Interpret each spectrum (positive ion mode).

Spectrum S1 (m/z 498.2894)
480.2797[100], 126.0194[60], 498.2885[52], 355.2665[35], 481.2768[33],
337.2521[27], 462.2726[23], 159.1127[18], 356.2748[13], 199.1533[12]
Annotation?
Composition C26H44NO6S+; not identified further. Confidence 0.99. RT = 306 s.
Peak formulas, by exact mass: 498.2885 precursor; 480.2797 C26H42NO5S+ loss of H2O; 355.2665 C21H39O2S+ loss of C5H5NO4; 337.2521 C24H33O+ loss of C2H11NO5S; 126.0194 C5H4NO3+

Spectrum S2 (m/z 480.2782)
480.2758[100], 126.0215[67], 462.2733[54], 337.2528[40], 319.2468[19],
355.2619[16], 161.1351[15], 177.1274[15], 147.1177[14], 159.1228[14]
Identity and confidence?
Composition C26H42NO5S+; not identified further. Likely class: Steroids and steroid derivatives. May be an in-source fragment. Confidence 1.00. RT = 307 s.
Peak formulas, by exact mass: 480.2758 precursor; 355.2619 C24H35O2+ loss of C2H7NO3S; 177.1274 C12H17O+; 161.1351 C9H21S+; 147.1177 C11H15+; 126.0215 C2H8NO3S+

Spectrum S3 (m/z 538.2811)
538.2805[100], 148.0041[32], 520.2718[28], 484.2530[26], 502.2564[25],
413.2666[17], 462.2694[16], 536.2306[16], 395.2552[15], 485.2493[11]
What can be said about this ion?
Tentative: Taurocholic acid (C26H45NO7S, [M+Na]+), CC(CCC(O)=NCCS(=O)(=O)O)C1CCC2C3C(O)CC4CC(O)CCC4(C)C3CC(O)C12C, or a close isomer. The isomer CC(CCC(=O)NCCS(=O)(=O)O)C1C(O)CC2C3C(O)CC4CC(O)CCC4(C)C3CCC21C fits about as well. RT = 336 s.
Peak formulas, by exact mass: 538.2805 precursor; 520.2718 C26H43NNaO6S+ loss of H2O; 462.2694 C26H40NO4S+ loss of H5NaO3

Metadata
Sample origin: Mus musculus
Instrument: Bruker impact HD (Q-TOF)
Material: fetal liver
Time: embryonic day 17.5
Title: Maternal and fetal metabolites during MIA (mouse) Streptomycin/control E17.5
